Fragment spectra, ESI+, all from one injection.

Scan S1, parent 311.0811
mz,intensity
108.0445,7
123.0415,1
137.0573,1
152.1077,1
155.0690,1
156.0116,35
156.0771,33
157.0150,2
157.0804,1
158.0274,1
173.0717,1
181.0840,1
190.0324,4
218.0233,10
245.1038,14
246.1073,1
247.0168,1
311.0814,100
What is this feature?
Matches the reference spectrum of Sulfadimethoxine. Formula C12H14N4O4S, ion [M+H]+, structure N(c1cc(OC)nc(OC)n1)S(=O)(=O)c1ccc(N)cc1. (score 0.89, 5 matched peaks). Retention time: 4.0 min.

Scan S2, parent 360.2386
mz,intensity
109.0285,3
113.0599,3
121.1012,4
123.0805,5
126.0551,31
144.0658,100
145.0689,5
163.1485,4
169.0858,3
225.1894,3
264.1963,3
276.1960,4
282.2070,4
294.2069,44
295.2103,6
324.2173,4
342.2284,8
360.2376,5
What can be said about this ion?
Ion formula C18H34NO6+; adduct and structure open. Estimated probability 1.00. Retention time: 4.6 min.

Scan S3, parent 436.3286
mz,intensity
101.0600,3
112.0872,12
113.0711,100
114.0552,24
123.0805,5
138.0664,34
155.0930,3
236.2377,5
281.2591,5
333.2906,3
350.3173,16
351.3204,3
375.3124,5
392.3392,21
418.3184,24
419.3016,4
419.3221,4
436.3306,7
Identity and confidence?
Tentative composition C23H42N5O3+. Estimated probability 0.86. Retention time: 6.5 min.
Candidates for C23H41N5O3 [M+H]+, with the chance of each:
  43% NC(N)=NCC(=CC(=O)O)C(CCCCCCCCCCCCCO)NC1=NC=CC1
  57% something else

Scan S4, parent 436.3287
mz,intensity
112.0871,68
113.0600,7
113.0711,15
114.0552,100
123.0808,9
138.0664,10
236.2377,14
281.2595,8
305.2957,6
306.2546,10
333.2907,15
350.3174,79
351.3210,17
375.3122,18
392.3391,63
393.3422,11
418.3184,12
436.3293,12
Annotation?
Tentative composition C23H42N5O3+. Estimated probability 0.79. Retention time: 6.6 min.
Candidates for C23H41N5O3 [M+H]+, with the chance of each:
  23% NC(N)=NCC(=CC(=O)O)C(CCCCCCCCCCCCCO)NC1=NC=CC1
  77% something else

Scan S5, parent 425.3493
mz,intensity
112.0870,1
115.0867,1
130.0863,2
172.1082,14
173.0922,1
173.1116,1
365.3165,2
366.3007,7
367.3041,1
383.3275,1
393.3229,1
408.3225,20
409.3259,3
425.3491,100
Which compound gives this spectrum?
C23H45N4O3+; most likely C23H44N4O3 as [M+H]+. No structure assigned. Estimated probability 0.88. Retention time: 6.9 min.

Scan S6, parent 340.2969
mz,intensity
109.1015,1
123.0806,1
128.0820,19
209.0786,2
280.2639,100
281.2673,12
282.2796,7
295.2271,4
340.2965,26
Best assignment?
C19H38N3O2+; most likely C19H37N3O2 as [M+H]+. No structure assigned. Estimated probability 0.93. Retention time: 6.9 min.
Candidates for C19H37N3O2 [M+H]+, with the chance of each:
  8% CCCCCCCCCCCCCCC(=CC(=O)O)CN=C(N)N (in silico)
  6% 18-(diaminomethylideneamino)octadec-9-enoic acid, NC(N)=NCCCCCCCCC=CCCCCCCCC(=O)O
  86% something else

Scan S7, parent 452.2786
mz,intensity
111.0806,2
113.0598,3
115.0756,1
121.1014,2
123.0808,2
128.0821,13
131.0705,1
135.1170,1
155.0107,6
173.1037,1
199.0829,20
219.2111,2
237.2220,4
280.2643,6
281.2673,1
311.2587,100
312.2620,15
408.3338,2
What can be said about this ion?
Fragments are those of a lysophosphatidylethanolamine. Mass fits LPE 16:1, C21H42NO7P, as [M+H]+. Retention time: 6.9 min.

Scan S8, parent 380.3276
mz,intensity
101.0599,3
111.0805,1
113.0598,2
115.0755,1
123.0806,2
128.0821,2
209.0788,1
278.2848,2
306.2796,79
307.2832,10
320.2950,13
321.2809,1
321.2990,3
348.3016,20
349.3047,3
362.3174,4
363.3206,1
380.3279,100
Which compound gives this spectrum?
C22H42N3O2+; most likely C22H41N3O2 as [M+H]+. No structure assigned. Estimated probability 0.76. Retention time: 7.3 min.

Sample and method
Species: Pseudomonas sp. GV058
Mass spectrometer: Q Exactive
Preparation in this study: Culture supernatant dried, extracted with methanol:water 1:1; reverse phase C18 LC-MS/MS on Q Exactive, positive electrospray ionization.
Sample: strain: Pseudomonas sp. GV058; extract: methanol-water (1:1); method: C18 reverse phase, positive mode, Q Exactive; material: culture supernatant; medium: R2A
Dataset: Populus trees 153 microbial isolates
MassIVE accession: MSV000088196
